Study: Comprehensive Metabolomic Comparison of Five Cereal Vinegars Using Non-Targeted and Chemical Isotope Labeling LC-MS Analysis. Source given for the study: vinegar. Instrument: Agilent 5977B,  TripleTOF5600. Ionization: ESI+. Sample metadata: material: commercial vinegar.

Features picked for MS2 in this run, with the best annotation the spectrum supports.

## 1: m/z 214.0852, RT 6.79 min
168.080 1000 <C12H10N+> | 167.072 796 <C12H9N+•> | 166.064 198 <C12H8N+> | 154.064 397 | 143.073 55 | 139.053 95 <C11H7+> | 130.065 62 <C9H8N+> | 128.050 69 <C9H6N+> | 127.053 79 | 115.054 55 <C9H7+>
Assignment: C13H12NO2+; most likely C13H11NO2 as [M+H]+. No structure assigned.

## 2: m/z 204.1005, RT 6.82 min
188.107 36 | 144.073 128 | 143.070 64 | 128.052 30 | 103.053 108 <C8H7+> | 81.034 1000 <C5H5O+> | 53.042 318
Assignment: The ion is C12H14NO2+.

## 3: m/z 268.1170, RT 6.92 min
250.138 24 | 240.098 41 | 179.069 98 <C10H11O3+> | 137.060 1000 <C8H9O2+> | 136.073 55 | 122.036 164 <C7H6O2+•> | 94.043 115 | 91.054 29 | 90.056 40 | 77.040 25
Assignment: The ion is C13H18NO5+.

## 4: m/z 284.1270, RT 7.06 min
284.128 685 <precursor> | 198.091 1000 <C13H12NO+> | 180.080 185 <C13H10N+> | 170.095 295 | 156.079 62 | 155.071 118 <C8H11O3+> | 154.064 184 | 152.062 72 | 128.059 89 | 87.045 131
Assignment: The ion is C17H18NO3+.

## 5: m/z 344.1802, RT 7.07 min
185.090 319 | 167.082 323 <C8H11N2O2+> | 150.054 138 | 140.070 1000 <C7H10NO2+> | 139.085 140 | 132.102 626 <C6H14NO2+> | 112.077 141 <C6H10NO+> | 86.097 917 <C5H12N+> | 84.046 283 | 74.062 344
Assignment: The ion is C15H26N3O6+.

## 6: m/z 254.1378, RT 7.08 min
254.137 192 <precursor> | 236.127 1000 <C13H18NO3+> | 180.065 725 <C9H10NO3+> | 162.053 167 | 135.067 43 | 134.060 49 <C8H8NO+> | 122.060 829 <C7H8NO+> | 106.066 42 <C7H8N+> | 94.065 69 <C6H8N+> | 77.040 56
Assignment: C13H20NO4+; most likely C13H19NO4 as [M+H]+. No structure assigned.

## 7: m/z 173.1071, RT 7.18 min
144.080 1000 <C10H10N+> | 143.072 180 <C10H9N+•> | 142.065 48 <C10H8N+> | 128.049 82 <C9H6N+> | 127.054 92 <C10H7+> | 117.058 37 | 115.053 83 | 103.056 41 | 91.054 35 | 77.039 104 <C6H5+>
Assignment: The ion is C11H13N2+. Likely class: Indoles and derivatives.

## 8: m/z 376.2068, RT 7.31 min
289.009 71 | 259.137 56 | 259.125 139 | 244.133 97 <C15H18NO2+> | 233.126 84 | 231.133 1000 <C10H19N2O4+> | 118.052 341 <C7H6N2+•> | 105.072 92 | 86.098 236 | 72.046 120
Assignment: C16H30N3O7+; most likely C16H29N3O7 as [M+H]+. No structure assigned.
Chance of each structure for C16H29N3O7 [M+H]+: CCC(C)C(NC(=O)C(N)CC(O)C(=O)O)C(=O)NC(C(=O)O)C(C)C (in silico) 0.07; CC(C)CC(NC(=O)C(N)CC(O)C(=O)O)C(=O)NC(C(=O)O)C(C)C (in silico) 0.04; not listed 0.89

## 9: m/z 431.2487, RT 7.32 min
431.246 211 <precursor> | 413.225 81 | 284.194 319 | 261.143 1000 <C11H21N2O5+> | 213.161 78 <C11H21N2O2+> | 171.111 251 | 148.060 201 <C5H10NO4+> | 143.117 469 <C7H15N2O+> | 86.096 835 <C5H12N+> | 69.072 81
Assignment: C19H35N4O7+; most likely C19H34N4O7 as [M+H]+. No structure assigned.
Chance of each structure for C19H34N4O7 [M+H]+: CCC(C)C(NC(=O)CN)C(=O)NC(C(=O)NC(CCC(=O)O)C(=O)O)C(C)CC (in silico) 0.08; CCC(C)C(NC(=O)CN)C(=O)NC(CC(C)C)C(=O)NC(CCC(=O)O)C(=O)O (in silico) 0.04; CC(C)CC(N)C(=O)NCC(=O)NC(CC(C)C)C(=O)NC(CCC(=O)O)C(=O)O 0.04; not listed 0.84

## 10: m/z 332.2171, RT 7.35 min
219.136 1000 <C12H17N3O+•> | 215.140 413 <C10H19N2O3+> | 197.125 319 | 187.145 780 <C9H19N2O2+> | 173.127 323 <C8H17N2O2+> | 169.133 205 <C9H17N2O+> | 152.106 302 | 142.123 419 <C8H16NO+> | 86.097 791 <C5H12N+> | 74.062 324
Assignment: C15H30N3O5+; most likely C15H29N3O5 as [M+H]+. No structure assigned.
Chance of each structure for C15H29N3O5 [M+H]+: Ile-Thr-Val, CCC(C)C(N)C(=O)NC(C(=O)NC(C(=O)O)C(C)C)C(C)O 0.27; Leu-Thr-Val, CC(C)CC(N)C(=O)NC(C(=O)NC(C(=O)O)C(C)C)C(C)O 0.18; not listed 0.55

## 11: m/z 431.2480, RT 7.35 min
431.248 259 <precursor> | 284.195 386 <C14H26N3O3+> | 261.144 960 <C11H21N2O5+> | 256.207 86 <C18H26N+> | 239.172 104 <C8H23N4O4+> | 171.110 202 | 148.063 303 <C8H8N2O+•> | 143.117 553 <C7H15N2O+> | 86.097 1000 <C5H12N+> | 84.047 103
Assignment: C19H35N4O7+; most likely C19H34N4O7 as [M+H]+. No structure assigned.
Chance of each structure for C19H34N4O7 [M+H]+: CCC(C)C(NC(=O)CN)C(=O)NC(C(=O)NC(CCC(=O)O)C(=O)O)C(C)CC (in silico) 0.08; CCC(C)C(NC(=O)CN)C(=O)NC(CC(C)C)C(=O)NC(CCC(=O)O)C(=O)O (in silico) 0.04; CC(C)CC(N)C(=O)NCC(=O)NC(CC(C)C)C(=O)NC(CCC(=O)O)C(=O)O 0.04; not listed 0.84

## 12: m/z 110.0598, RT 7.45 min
82.067 208 | 81.938 141 | 80.049 860 <C5H6N+> | 67.043 1000 | 66.035 68 | 55.059 46 | 53.039 99 <C4H5+>
Assignment: C6H8NO+; most likely C6H7NO as [M+H]+. No structure assigned.
Chance of each structure for C6H7NO [M+H]+: Cn1cccc1C=O 0.25; 5-Methyl-1H-pyrrole-2-carbaldehyde, Cc1ccc(C=O)[nH]1 0.11; 4-methyl-1H-pyrrole-2-carbaldehyde, Cc1c[nH]c(C=O)c1 0.10; 4-methyl-1H-pyrrole-3-carbaldehyde, Cc1c[nH]cc1C=O 0.07; not listed 0.47

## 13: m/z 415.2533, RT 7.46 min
415.252 177 <precursor> | 282.182 1000 <C14H24N3O3+> | 237.159 178 <C13H21N2O2+> | 215.139 642 <C10H19N2O3+> | 201.124 286 <C9H17N2O3+> | 183.112 910 <C9H15N2O2+> | 173.128 360 <C8H17N2O2+> | 146.060 252 <C9H8NO+> | 116.070 375 <C5H10NO2+> | 72.083 681
Assignment: C19H35N4O6+; most likely C19H34N4O6 as [M+H]+. No structure assigned.
Chance of each structure for C19H34N4O6 [M+H]+: CC(C)C(N)C(=O)NC(C(=O)NC(C(=O)N1CCCC1C(=O)O)C(C)C)C(C)O (in silico) 0.10; not listed 0.90

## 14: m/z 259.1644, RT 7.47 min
195.094 227 | 185.102 56 | 171.089 71 | 170.086 57 | 142.085 59 <C7H12NO2+> | 118.085 112 <C5H12NO2+> | 114.092 374 <C6H12NO+> | 87.045 72 <C4H7O2+> | 72.082 1000 <C4H10N+> | 55.057 221
Assignment: C12H23N2O4+; most likely C12H22N2O4 as [M+H]+. No structure assigned.

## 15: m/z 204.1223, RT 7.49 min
158.116 428 | 112.118 25 | 102.056 36 | 90.056 21 | 86.097 1000 <C5H12N+> | 69.071 257 <C5H9+> | 57.062 41 | 56.052 46
Assignment: The ion is C9H18NO4+. Likely class: Carboxylic acids and derivatives.

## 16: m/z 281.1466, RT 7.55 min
281.146 1000 <precursor> | 265.015 54 | 263.085 89 | 248.992 130 | 235.151 135 | 182.078 635 <C7H13NNaO3+> | 150.025 81 | 122.065 61 | 96.046 108 | 86.098 61
Assignment: C12H22N2NaO4+; most likely C12H22N2O4 as [M+Na]+. No structure assigned. Another ion of the same compound would help confirm this.

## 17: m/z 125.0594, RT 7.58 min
108.018 248 | 93.028 128 | 81.052 96 | 81.033 36 | 65.038 1000 <C5H5+> | 63.021 169 | 57.937 101 | 50.018 75
Assignment: C7H9O2+; most likely C7H8O2 as [M+H]+. No structure assigned.
Chance of each structure for C7H8O2 [M+H]+: 4-Methoxyphenol, COc1ccc(O)cc1 0.45; not listed 0.55

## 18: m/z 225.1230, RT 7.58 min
209.027 134 | 165.103 881 <C9H13N2O+> | 147.092 1000 <C9H11N2+> | 135.089 150 | 132.069 164 <C8H8N2+•> | 131.062 132 | 123.093 278 <C7H11N2+> | 122.085 228 <C7H10N2+•> | 121.077 204 <C7H9N2+> | 80.051 192
Assignment: C11H17N2O3+; most likely C11H16N2O3 as [M+H]+. No structure assigned.

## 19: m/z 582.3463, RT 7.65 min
564.176 26 | 528.125 32 | 328.221 1000 | 328.179 39 | 231.166 54 | 215.138 95 <C10H19N2O3+> | 211.143 39 | 197.127 321 <C8H15N5O+•> | 169.134 323 <C9H17N2O+> | 70.068 83
Assignment: C28H48N5O8+; most likely C28H47N5O8 as [M+H]+. No structure assigned.

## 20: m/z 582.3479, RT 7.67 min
528.122 28 | 450.096 22 | 396.080 38 | 328.223 1000 <C16H30N3O4+> | 312.055 24 | 231.169 51 | 215.134 79 | 197.129 333 <C10H17N2O2+> | 169.132 350 | 70.067 77
Assignment: C28H48N5O8+; most likely C28H47N5O8 as [M+H]+. No structure assigned.

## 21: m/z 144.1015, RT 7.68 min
144.100 118 | 115.055 53 | 115.043 79 | 84.961 181 | 77.042 65 | 72.077 156 | 71.954 104 | 70.065 1000 <C4H8N+> | 63.023 78 <C5H3+> | 56.967 56
Assignment: The ion is C7H14NO2+.

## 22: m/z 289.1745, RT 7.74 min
246.099 186 | 229.099 179 | 225.097 207 | 211.140 172 | 185.076 161 | 176.091 859 <C7H14NO4+> | 158.083 1000 <C10H10N2+•> | 102.056 299 <C4H8NO2+> | 86.098 935 <C5H12N+> | 84.047 566
Assignment: C13H25N2O5+; most likely C13H24N2O5 as [M+H]+. No structure assigned.
Chance of each structure for C13H24N2O5 [M+H]+: CCOC(=O)C(CCC(=O)O)NC(=O)C(N)C(C)CC (in silico) 0.13; not listed 0.87

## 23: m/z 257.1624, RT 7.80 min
257.164 1000 <precursor> | 195.095 79 | 137.107 738 <C8H13N2+> | 121.066 375 <C8H9O+> | 112.078 71 | 103.055 115 <C8H7+> | 93.070 61 <C7H9+> | 91.057 101 | 77.039 214 <C6H5+> | 70.066 288 <C4H8N+>
Assignment: The ion is C16H21N2O+.

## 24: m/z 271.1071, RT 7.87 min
249.094 121 | 211.146 92 | 198.092 1000 <C13H12NO+> | 170.095 93 | 168.082 143 <C12H10N+> | 156.080 243 <C11H10N+> | 154.066 96 <C11H8N+> | 144.080 137 | 129.070 118 <C10H9+> | 128.059 122
Assignment: C15H15N2O3+; most likely C15H14N2O3 as [M+H]+. No structure assigned.

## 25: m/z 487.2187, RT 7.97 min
487.215 491 <precursor> | 441.236 183 | 279.148 234 <C18H19N2O+> | 279.133 869 <C14H19N2O4+> | 262.109 266 | 209.089 252 <C5H13N4O5+> | 181.097 397 <C9H13N2O2+> | 136.076 1000 <C8H10NO+> | 116.071 369 <C5H10NO2+> | 70.067 407
Assignment: C24H31N4O7+; most likely C24H30N4O7 as [M+H]+. No structure assigned.
Chance of each structure for C24H30N4O7 [M+H]+: O=C1CCC(C(=O)N2CCCC2C(=O)NC(Cc2ccc(O)cc2)C(=O)N2CCCC2C(=O)O)N1 (in silico) 0.14; not listed 0.86

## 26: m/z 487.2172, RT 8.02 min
469.238 140 | 469.159 81 | 344.163 129 | 279.134 1000 <C14H19N2O4+> | 262.109 72 <C14H16NO4+> | 209.092 183 <C10H13N2O3+> | 181.100 220 | 136.075 892 <C8H10NO+> | 116.071 461 <C5H10NO2+> | 70.066 311
Assignment: C24H31N4O7+; most likely C24H30N4O7 as [M+H]+. No structure assigned.
Chance of each structure for C24H30N4O7 [M+H]+: O=C1CCC(C(=O)N2CCCC2C(=O)NC(Cc2ccc(O)cc2)C(=O)N2CCCC2C(=O)O)N1 (in silico) 0.14; not listed 0.86

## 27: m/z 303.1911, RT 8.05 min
144.102 1000 <C7H14NO2+> | 98.096 245 <C6H12N+> | 88.037 21 | 86.097 34 | 76.041 91 | 70.068 33 | 69.071 174 | 56.053 41
Assignment: C14H27N2O5+; most likely C14H26N2O5 as [M+H]+. No structure assigned.

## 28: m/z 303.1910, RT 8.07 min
144.102 1000 <C7H14NO2+> | 98.097 254 <C6H12N+> | 88.039 21 | 86.099 31 | 76.040 83 <C2H6NO2+> | 70.066 24 | 69.072 189 | 56.052 37
Assignment: C14H27N2O5+; most likely C14H26N2O5 as [M+H]+. No structure assigned.

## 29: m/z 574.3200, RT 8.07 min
528.200 91 | 459.220 38 | 312.192 39 | 263.139 142 <C14H19N2O3+> | 235.141 188 <C8H19N4O4+> | 213.122 1000 <C8H15N5O2+•> | 136.077 135 <C8H10NO+> | 116.072 42 | 72.082 43 <C4H10N+> | 70.068 100
Assignment: C29H44N5O7+; most likely C29H43N5O7 as [M+H]+. No structure assigned.

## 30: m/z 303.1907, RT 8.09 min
303.187 68 | 144.101 1000 <C7H14NO2+> | 98.097 265 <C6H12N+> | 88.039 34 | 86.097 34 | 76.041 87 | 70.067 39 | 69.072 190 | 56.053 33
Assignment: C14H27N2O5+; most likely C14H26N2O5 as [M+H]+. No structure assigned.
